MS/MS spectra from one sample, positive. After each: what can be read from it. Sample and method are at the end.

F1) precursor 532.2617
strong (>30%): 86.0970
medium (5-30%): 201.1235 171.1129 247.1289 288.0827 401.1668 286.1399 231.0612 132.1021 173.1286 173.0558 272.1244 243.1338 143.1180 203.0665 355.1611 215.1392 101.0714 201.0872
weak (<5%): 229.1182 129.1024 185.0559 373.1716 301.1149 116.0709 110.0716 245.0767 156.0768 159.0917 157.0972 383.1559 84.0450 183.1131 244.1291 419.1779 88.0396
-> Ion C22H38N5O10+, likely [M+H]+ of C22H37N5O10; structure open. Likely class: Polypeptides. Retention 8.9 min.
Annotated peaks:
86.0970 C5H12N+
101.0714 C4H9N2O+
129.1024 C6H13N2O+
132.1021 C6H14NO2+
143.1180 C7H15N2O+
171.1129 C8H15N2O2+
173.0558 C6H9N2O4+
173.1286 C8H17N2O2+
185.0559 C7H9N2O4+
201.0872 C8H13N2O4+
201.1235 C9H17N2O3+
203.0665 C7H11N2O5+
215.1392 C10H19N2O3+
231.0612 C8H11N2O6+
247.1289 C10H19N2O5+
272.1244 C11H18N3O5+
286.1399 C12H20N3O5+
401.1668 C16H25N4O8+ (C6H13NO2 lost)

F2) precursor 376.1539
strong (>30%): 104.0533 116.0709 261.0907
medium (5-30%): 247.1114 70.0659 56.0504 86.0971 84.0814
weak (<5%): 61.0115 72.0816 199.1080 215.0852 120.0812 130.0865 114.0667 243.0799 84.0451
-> Ion C15H26N3O6S+, likely [M+H]+ of C15H25N3O6S; structure open. Retention 8.9 min.
Candidates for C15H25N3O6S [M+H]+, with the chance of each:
Glu-Met-Pro, CSCCC(NC(=O)C(N)CCC(=O)O)C(=O)N1CCCC1C(=O)O 0.51
other 0.49
Annotated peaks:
56.0504 C3H6N+
70.0659 C4H8N+
84.0814 C5H10N+
86.0971 C5H12N+
104.0533 C4H10NS+
116.0709 C5H10NO2+
247.1114 C10H19N2O3S+ (C5H7NO3 lost)
261.0907 C10H17N2O4S+ (C5H9NO2 lost)

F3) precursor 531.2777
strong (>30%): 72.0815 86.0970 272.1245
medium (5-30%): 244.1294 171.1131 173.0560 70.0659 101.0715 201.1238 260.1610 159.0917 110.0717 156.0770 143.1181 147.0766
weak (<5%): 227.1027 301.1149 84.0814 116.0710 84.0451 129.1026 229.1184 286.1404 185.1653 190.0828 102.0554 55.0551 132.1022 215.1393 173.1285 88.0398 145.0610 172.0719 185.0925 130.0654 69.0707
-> Ion C22H39N6O9+, likely [M+H]+ of C22H38N6O9; structure open. Likely class: Carboxylic acids and derivatives. Retention 8.9 min.
Annotated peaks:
70.0659 C4H8N+
72.0815 C4H10N+
84.0451 C4H6NO+
84.0814 C5H10N+
86.0970 C5H12N+
101.0715 C4H9N2O+
110.0717 C5H8N3+
116.0710 C5H10NO2+
143.1181 C7H15N2O+
147.0766 C5H11N2O3+
156.0770 C6H10N3O2+
159.0917 C10H11N2+
171.1131 C8H15N2O2+
173.0560 C6H9N2O4+
201.1238 C9H17N2O3+
227.1027 C10H15N2O4+
244.1294 C10H18N3O4+
260.1610 C11H22N3O4+
272.1245 C11H18N3O5+
301.1149 C11H17N4O6+

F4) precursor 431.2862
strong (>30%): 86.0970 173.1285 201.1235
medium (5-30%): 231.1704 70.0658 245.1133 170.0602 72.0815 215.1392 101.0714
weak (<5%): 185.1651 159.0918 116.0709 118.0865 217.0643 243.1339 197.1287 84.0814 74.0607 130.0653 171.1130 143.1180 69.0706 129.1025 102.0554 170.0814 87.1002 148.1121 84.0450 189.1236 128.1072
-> Ion C20H39N4O6+, likely [M+H]+ of C20H38N4O6; structure open. Retention 8.9 min.
Annotated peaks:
70.0658 C4H8N+
72.0815 C4H10N+
86.0970 C5H12N+
101.0714 C4H9N2O+
116.0709 C5H10NO2+
159.0918 C10H11N2+
170.0602 C11H8NO+
173.1285 C8H17N2O2+
185.1651 C10H21N2O+
201.1235 C9H17N2O3+
215.1392 C10H19N2O3+
231.1704 C11H23N2O3+
245.1133 C10H17N2O5+ (C10H22N2O lost)

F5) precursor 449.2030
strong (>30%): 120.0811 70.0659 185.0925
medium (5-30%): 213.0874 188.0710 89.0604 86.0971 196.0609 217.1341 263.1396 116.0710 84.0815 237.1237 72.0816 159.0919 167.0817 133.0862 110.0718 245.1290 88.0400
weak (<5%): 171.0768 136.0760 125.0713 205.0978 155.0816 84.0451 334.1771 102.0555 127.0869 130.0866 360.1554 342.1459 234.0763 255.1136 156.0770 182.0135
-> Ion C21H29N4O7+, likely [M+H]+ of C21H28N4O7; structure open. Retention 9.0 min.
Candidates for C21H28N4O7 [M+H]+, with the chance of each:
CC(NC(=O)C1CCCN1C(=O)C(N)CC(=O)O)C(=O)NC(Cc1ccccc1)C(=O)O (in silico) 0.18
other 0.82
Annotated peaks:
70.0659 C4H8N+
72.0816 C4H10N+
84.0815 C5H10N+
86.0971 C5H12N+
88.0400 C3H6NO2+
89.0604 C4H9O2+
110.0718 C5H8N3+
116.0710 C5H10NO2+
120.0811 C8H10N+
125.0713 C6H9N2O+
133.0862 C6H13O3+
136.0760 C8H10NO+
155.0816 C7H11N2O2+
159.0919 C10H11N2+
167.0817 C8H11N2O2+
171.0768 C7H11N2O3+
185.0925 C8H13N2O3+
188.0710 C11H10NO2+
196.0609 C9H10NO4+
205.0978 C11H13N2O2+
213.0874 C9H13N2O4+
217.1341 C13H17N2O+
237.1237 C12H17N2O3+
245.1290 C14H17N2O2+
263.1396 C14H19N2O3+ (C7H10N2O4 lost)

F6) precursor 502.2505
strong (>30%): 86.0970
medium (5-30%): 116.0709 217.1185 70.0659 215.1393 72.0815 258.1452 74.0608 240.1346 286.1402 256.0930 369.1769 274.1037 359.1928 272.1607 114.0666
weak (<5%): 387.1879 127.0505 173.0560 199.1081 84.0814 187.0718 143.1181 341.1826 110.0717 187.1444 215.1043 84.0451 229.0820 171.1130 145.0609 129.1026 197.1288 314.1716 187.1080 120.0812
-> Ion C21H36N5O9+, likely [M+H]+ of C21H35N5O9; structure open. Likely class: Polypeptides. Retention 9.1 min.
Annotated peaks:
70.0659 C4H8N+
72.0815 C4H10N+
74.0608 C3H8NO+
84.0814 C5H10N+
86.0970 C5H12N+
114.0666 C4H8N3O+
116.0709 C5H10NO2+
127.0505 C5H7N2O2+
173.0560 C6H9N2O4+
187.0718 C7H11N2O4+
199.1081 C9H15N2O3+
215.1393 C10H19N2O3+
217.1185 C9H17N2O4+
240.1346 C11H18N3O3+
256.0930 C10H14N3O5+
258.1452 C11H20N3O4+
272.1607 C12H22N3O4+
274.1037 C10H16N3O6+
286.1402 C12H20N3O5+
359.1928 C15H27N4O6+ (C6H9NO3 lost)
369.1769 C16H25N4O6+ (C5H11NO3 lost)
387.1879 C16H27N4O7+ (C5H9NO2 lost)

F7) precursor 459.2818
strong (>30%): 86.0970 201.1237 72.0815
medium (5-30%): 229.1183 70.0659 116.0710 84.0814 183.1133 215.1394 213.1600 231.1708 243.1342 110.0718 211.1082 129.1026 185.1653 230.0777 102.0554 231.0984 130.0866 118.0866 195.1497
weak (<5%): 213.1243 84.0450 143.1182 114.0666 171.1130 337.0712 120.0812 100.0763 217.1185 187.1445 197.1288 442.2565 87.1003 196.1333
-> Ion C21H39N4O7+, likely [M+H]+ of C21H38N4O7; structure open. Likely class: Polypeptides. Retention 9.1 min.
Candidates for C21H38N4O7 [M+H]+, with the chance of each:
CC(C)CC(NC(=O)C(NC(=O)C(N)CCC(=O)O)C(C)C)C(=O)NC(C(=O)O)C(C)C (in silico) 0.16
other 0.84
Annotated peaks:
70.0659 C4H8N+
72.0815 C4H10N+
84.0450 C4H6NO+
84.0814 C5H10N+
86.0970 C5H12N+
102.0554 C4H8NO2+
110.0718 C5H8N3+
114.0666 C4H8N3O+
116.0710 C5H10NO2+
118.0866 C5H12NO2+
129.1026 C6H13N2O+
130.0866 C6H12NO2+
143.1182 C7H15N2O+
171.1130 C8H15N2O2+
183.1133 C9H15N2O2+
185.1653 C10H21N2O+
195.1497 C11H19N2O+
201.1237 C9H17N2O3+
211.1082 C10H15N2O3+
213.1243 C10H17N2O3+
213.1600 C11H21N2O2+
215.1394 C10H19N2O3+
229.1183 C10H17N2O4+
230.0777 C8H12N3O5+
231.0984 C9H15N2O5+
231.1708 C11H23N2O3+
243.1342 C11H19N2O4+

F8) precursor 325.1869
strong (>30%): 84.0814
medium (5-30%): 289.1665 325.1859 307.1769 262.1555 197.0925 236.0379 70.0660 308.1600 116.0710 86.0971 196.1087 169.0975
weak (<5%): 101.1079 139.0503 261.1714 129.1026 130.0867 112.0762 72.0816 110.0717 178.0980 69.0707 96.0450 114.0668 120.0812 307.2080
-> Ion C15H25N4O4+, likely [M+H]+ of C15H24N4O4; structure open. Likely class: Carboxylic acids and derivatives. Retention 9.1 min.
Candidates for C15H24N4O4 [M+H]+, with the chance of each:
CC(C)Cc1cc(C(=O)NC(CCCCN)C(=O)O)nc(=O)[nH]1 (in silico) 0.11
other 0.89
Annotated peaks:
70.0660 C4H8N+
84.0814 C5H10N+
86.0971 C5H12N+
101.1079 C5H13N2+
112.0762 C6H10NO+
116.0710 C5H10NO2+
129.1026 C6H13N2O+ (C9H12N2O3 lost)
130.0867 C6H12NO2+ (C9H13N3O2 lost)
139.0503 C6H7N2O2+ (C9H18N2O2 lost)
169.0975 C8H13N2O2+ (C7H12N2O2 lost)
196.1087 C9H14N3O2+ (C6H11NO2 lost)
197.0925 C9H13N2O3+ (C6H12N2O lost)
261.1714 C14H21N4O+ (CH2O2 + H2O lost)
262.1555 C14H20N3O2+ (CH5NO2 lost)
289.1665 C15H21N4O2+ (2 H2O lost)
307.1769 C15H23N4O3+ (H2O lost)
308.1600 C15H22N3O4+ (NH3 lost)
325.1859 precursor

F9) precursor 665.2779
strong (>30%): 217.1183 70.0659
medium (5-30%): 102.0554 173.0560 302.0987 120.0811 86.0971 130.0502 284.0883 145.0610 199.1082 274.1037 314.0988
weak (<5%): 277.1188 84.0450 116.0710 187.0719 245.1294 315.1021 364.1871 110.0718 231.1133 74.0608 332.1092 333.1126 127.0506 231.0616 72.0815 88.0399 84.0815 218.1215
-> Ion C29H41N6O12+, likely [M+H]+ of C29H40N6O12; structure open. Likely class: Polypeptides. Retention 9.1 min.
Candidates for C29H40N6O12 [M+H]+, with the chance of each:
CC(O)C(NC(=O)C1CCCN1C(=O)C(Cc1ccccc1)NC(=O)C(CCC(=O)O)NC(=O)CNC(=O)C(N)CC(=O)O)C(=O)O (in silico) 0.15
other 0.85
Annotated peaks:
70.0659 C4H8N+
84.0450 C4H6NO+
86.0971 C5H12N+
102.0554 C4H8NO2+
116.0710 C5H10NO2+
120.0811 C8H10N+
130.0502 C5H8NO3+
145.0610 C5H9N2O3+
173.0560 C6H9N2O4+
199.1082 C9H15N2O3+
217.1183 C9H17N2O4+
274.1037 C10H16N3O6+
277.1188 C14H17N2O4+
284.0883 C11H14N3O6+

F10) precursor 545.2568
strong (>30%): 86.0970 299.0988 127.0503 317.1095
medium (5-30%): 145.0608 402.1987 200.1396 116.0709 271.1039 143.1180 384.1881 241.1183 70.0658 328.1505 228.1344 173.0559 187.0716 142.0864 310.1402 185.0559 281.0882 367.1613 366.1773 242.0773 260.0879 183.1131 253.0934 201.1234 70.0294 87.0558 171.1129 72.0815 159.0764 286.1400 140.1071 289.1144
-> Ion C22H37N6O10+, likely [M+H]+ of C22H36N6O10; structure open. Retention 9.1 min.
Annotated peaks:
70.0294 C3H4NO+
70.0658 C4H8N+
72.0815 C4H10N+
86.0970 C5H12N+
87.0558 C3H7N2O+
116.0709 C5H10NO2+
127.0503 C5H7N2O2+
140.1071 C8H14NO+
142.0864 C7H12NO2+
143.1180 C7H15N2O+
145.0608 C5H9N2O3+
159.0764 C6H11N2O3+
171.1129 C8H15N2O2+
173.0559 C6H9N2O4+
183.1131 C9H15N2O2+
185.0559 C7H9N2O4+
187.0716 C7H11N2O4+
200.1396 C9H18N3O2+
201.1234 C9H17N2O3+
228.1344 C10H18N3O3+
241.1183 C11H17N2O4+
242.0773 C9H12N3O5+
260.0879 C9H14N3O6+
286.1400 C12H20N3O5+
310.1402 C14H20N3O5+
317.1095 C11H17N4O7+
402.1987 C16H28N5O7+ (C6H9NO3 lost)

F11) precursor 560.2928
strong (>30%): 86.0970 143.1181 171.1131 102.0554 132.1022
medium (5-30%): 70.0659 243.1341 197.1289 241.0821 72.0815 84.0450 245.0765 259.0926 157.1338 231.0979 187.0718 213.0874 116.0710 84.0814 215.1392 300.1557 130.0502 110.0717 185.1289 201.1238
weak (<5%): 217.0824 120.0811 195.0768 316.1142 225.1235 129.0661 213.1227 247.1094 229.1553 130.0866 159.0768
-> Ion C24H42N5O10+, likely [M+H]+ of C24H41N5O10; structure open. Retention 9.1 min.
Annotated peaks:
70.0659 C4H8N+
72.0815 C4H10N+
84.0450 C4H6NO+
84.0814 C5H10N+
86.0970 C5H12N+
102.0554 C4H8NO2+
110.0717 C5H8N3+
116.0710 C5H10NO2+
120.0811 C8H10N+
130.0502 C5H8NO3+
132.1022 C6H14NO2+
143.1181 C7H15N2O+
157.1338 C8H17N2O+
171.1131 C8H15N2O2+
185.1289 C9H17N2O2+
187.0718 C7H11N2O4+
195.0768 C9H11N2O3+
197.1289 C10H17N2O2+
201.1238 C9H17N2O3+
213.0874 C9H13N2O4+
215.1392 C10H19N2O3+
217.0824 C8H13N2O5+
231.0979 C9H15N2O5+
241.0821 C10H13N2O5+
243.1341 C11H19N2O4+
259.0926 C10H15N2O6+
300.1557 C13H22N3O5+
316.1142 C12H18N3O7+

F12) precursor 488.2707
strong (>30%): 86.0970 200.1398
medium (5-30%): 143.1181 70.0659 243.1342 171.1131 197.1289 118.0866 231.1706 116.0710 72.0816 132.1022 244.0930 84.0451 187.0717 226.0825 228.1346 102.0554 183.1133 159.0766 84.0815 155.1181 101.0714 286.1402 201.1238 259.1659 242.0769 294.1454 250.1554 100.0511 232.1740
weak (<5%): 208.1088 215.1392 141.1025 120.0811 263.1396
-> Ion C21H38N5O8+, likely [M+H]+ of C21H37N5O8; structure open. Retention 9.1 min.
Annotated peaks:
70.0659 C4H8N+
72.0816 C4H10N+
84.0451 C4H6NO+
84.0815 C5H10N+
86.0970 C5H12N+
100.0511 C3H6N3O+
101.0714 C4H9N2O+
102.0554 C4H8NO2+
116.0710 C5H10NO2+
118.0866 C5H12NO2+
120.0811 C8H10N+
132.1022 C6H14NO2+
141.1025 C7H13N2O+
143.1181 C7H15N2O+
155.1181 C8H15N2O+
159.0766 C6H11N2O3+
171.1131 C8H15N2O2+
183.1133 C9H15N2O2+
187.0717 C7H11N2O4+
197.1289 C10H17N2O2+
200.1398 C9H18N3O2+
201.1238 C9H17N2O3+
208.1088 C10H14N3O2+
215.1392 C10H19N2O3+
226.0825 C9H12N3O4+
228.1346 C10H18N3O3+
231.1706 C11H23N2O3+
242.0769 C9H12N3O5+
243.1342 C11H19N2O4+
244.0930 C9H14N3O5+
250.1554 C13H20N3O2+
259.1659 C12H23N2O4+
263.1396 C14H19N2O3+
286.1402 C12H20N3O5+
294.1454 C14H20N3O4+ (C7H18N2O4 lost)

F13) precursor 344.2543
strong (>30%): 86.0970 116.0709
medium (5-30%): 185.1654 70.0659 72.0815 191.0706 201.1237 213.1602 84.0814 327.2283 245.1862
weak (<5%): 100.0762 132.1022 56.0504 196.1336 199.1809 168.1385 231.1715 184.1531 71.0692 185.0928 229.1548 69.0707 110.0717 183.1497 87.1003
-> Ion C17H34N3O4+, likely [M+H]+ of C17H33N3O4; structure open. Retention 9.2 min.
Annotated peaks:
70.0659 C4H8N+
72.0815 C4H10N+
84.0814 C5H10N+
86.0970 C5H12N+
100.0762 C5H10NO+
116.0709 C5H10NO2+
185.1654 C10H21N2O+ (C7H13NO3 lost)
201.1237 C9H17N2O3+ (C8H17NO lost)
213.1602 C11H21N2O2+ (C6H13NO2 lost)
245.1862 C12H25N2O3+ (C5H9NO lost)
327.2283 C17H31N2O4+ (NH3 lost)

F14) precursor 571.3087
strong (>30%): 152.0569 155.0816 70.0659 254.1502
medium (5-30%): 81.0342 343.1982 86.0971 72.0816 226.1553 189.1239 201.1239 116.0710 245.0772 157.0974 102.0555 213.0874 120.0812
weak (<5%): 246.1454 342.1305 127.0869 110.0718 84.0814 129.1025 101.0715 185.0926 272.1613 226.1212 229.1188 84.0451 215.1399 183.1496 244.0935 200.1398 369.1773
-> Ion C25H43N6O9+, likely [M+H]+ of C25H42N6O9; structure open. Likely class: Polypeptides. Retention 9.2 min.
Annotated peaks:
70.0659 C4H8N+
72.0816 C4H10N+
81.0342 C5H5O+
84.0814 C5H10N+
86.0971 C5H12N+
102.0555 C4H8NO2+
110.0718 C5H8N3+
116.0710 C5H10NO2+
120.0812 C8H10N+
127.0869 C6H11N2O+
155.0816 C7H11N2O2+
157.0974 C7H13N2O2+
189.1239 C8H17N2O3+
201.1239 C9H17N2O3+
213.0874 C9H13N2O4+
226.1553 C11H20N3O2+
245.0772 C9H13N2O6+
246.1454 C10H20N3O4+
254.1502 C12H20N3O3+
342.1305 C14H20N3O7+

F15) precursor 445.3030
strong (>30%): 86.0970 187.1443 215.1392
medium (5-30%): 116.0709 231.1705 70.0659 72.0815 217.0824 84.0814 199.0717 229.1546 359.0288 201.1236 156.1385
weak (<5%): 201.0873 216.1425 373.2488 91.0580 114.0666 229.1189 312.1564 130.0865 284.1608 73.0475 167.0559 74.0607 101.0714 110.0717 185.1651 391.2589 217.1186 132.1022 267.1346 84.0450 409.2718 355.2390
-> Ion C21H41N4O6+, likely [M+H]+ of C21H40N4O6; structure open. Retention 9.2 min.
Annotated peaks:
70.0659 C4H8N+
72.0815 C4H10N+
84.0814 C5H10N+
86.0970 C5H12N+
116.0709 C5H10NO2+
156.1385 C9H18NO+
187.1443 C9H19N2O2+
199.0717 C8H11N2O4+
201.0873 C8H13N2O4+
201.1236 C9H17N2O3+
215.1392 C10H19N2O3+
217.0824 C8H13N2O5+
229.1546 C11H21N2O3+
231.1705 C11H23N2O3+

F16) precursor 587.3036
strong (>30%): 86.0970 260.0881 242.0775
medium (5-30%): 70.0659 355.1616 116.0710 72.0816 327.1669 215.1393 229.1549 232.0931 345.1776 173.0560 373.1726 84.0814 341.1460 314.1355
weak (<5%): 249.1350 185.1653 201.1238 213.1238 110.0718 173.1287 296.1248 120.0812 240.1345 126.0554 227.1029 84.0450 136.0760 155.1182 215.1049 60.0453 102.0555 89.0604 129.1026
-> Ion C25H43N6O10+, likely [M+H]+ of C25H42N6O10; structure open. Retention 9.2 min.
Annotated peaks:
70.0659 C4H8N+
72.0816 C4H10N+
84.0814 C5H10N+
86.0970 C5H12N+
110.0718 C5H8N3+
116.0710 C5H10NO2+
173.0560 C6H9N2O4+
173.1287 C8H17N2O2+
185.1653 C10H21N2O+
201.1238 C9H17N2O3+
213.1238 C10H17N2O3+
215.1393 C10H19N2O3+
229.1549 C11H21N2O3+
232.0931 C8H14N3O5+
242.0775 C9H12N3O5+
260.0881 C9H14N3O6+
296.1248 C13H18N3O5+
314.1355 C13H20N3O6+
373.1726 C15H25N4O7+

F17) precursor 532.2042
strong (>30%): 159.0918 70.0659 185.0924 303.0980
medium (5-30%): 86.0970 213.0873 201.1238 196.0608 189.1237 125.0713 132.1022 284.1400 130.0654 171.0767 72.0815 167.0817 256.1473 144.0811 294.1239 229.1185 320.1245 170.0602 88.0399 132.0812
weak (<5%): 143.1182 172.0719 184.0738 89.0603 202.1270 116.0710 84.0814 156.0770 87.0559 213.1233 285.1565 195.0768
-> Ion C24H30N5O9+, likely [M+H]+ of C24H29N5O9; structure open. Retention 9.2 min.
Candidates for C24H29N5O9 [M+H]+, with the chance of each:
NC(CC(=O)O)C(=O)N1CCCC1C(=O)NC(Cc1c[nH]c2ccccc12)C(=O)NC(CC(=O)O)C(=O)O (in silico) 0.19
other 0.81
Annotated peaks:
70.0659 C4H8N+
72.0815 C4H10N+
86.0970 C5H12N+
88.0399 C3H6NO2+
89.0603 C4H9O2+
116.0710 C5H10NO2+
125.0713 C6H9N2O+
130.0654 C9H8N+
132.0812 C9H10N+
132.1022 C6H14NO2+
143.1182 C7H15N2O+
144.0811 C10H10N+
159.0918 C10H11N2+
167.0817 C8H11N2O2+
170.0602 C11H8NO+
171.0767 C7H11N2O3+
172.0719 C6H10N3O3+
185.0924 C8H13N2O3+
189.1237 C8H17N2O3+
196.0608 C9H10NO4+
201.1238 C9H17N2O3+
213.0873 C9H13N2O4+
229.1185 C10H17N2O4+
284.1400 C16H18N3O2+
294.1239 C17H16N3O2+
303.0980 C15H15N2O5+
320.1245 C15H18N3O5+

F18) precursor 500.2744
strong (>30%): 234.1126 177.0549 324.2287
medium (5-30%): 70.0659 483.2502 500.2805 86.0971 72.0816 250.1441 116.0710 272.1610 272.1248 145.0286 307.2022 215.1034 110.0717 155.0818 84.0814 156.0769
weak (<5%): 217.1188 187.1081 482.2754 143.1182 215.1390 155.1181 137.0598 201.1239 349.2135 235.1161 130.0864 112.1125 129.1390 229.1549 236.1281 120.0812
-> Ion C27H38N3O6+, likely [M+H]+ of C27H37N3O6; structure open. Retention 9.3 min.
Annotated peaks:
70.0659 C4H8N+
72.0816 C4H10N+
84.0814 C5H10N+
86.0971 C5H12N+
110.0717 C5H8N3+
116.0710 C5H10NO2+
145.0286 C9H5O2+
155.0818 C7H11N2O2+
156.0769 C6H10N3O2+
177.0549 C10H9O3+
187.1081 C8H15N2O3+
215.1034 C9H15N2O4+
217.1188 C9H17N2O4+
234.1126 C13H16NO3+
250.1441 C14H20NO3+
272.1248 C11H18N3O5+
272.1610 C12H22N3O4+
307.2022 C17H27N2O3+ (C10H11NO3 lost)
324.2287 C17H30N3O3+ (C10H8O3 lost)
483.2502 C27H35N2O6+ (NH3 lost)
500.2805 precursor

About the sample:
Sample origin: Mus musculus
Mass spectrometer: Q-Exactive
Study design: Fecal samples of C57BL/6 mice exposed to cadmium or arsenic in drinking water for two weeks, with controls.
Sample metadata: material: feces; strain: C57BL/6; medium: drinking water; method: nanoLC Q-Exactive positive DDA; time: 2 weeks exposure
Project: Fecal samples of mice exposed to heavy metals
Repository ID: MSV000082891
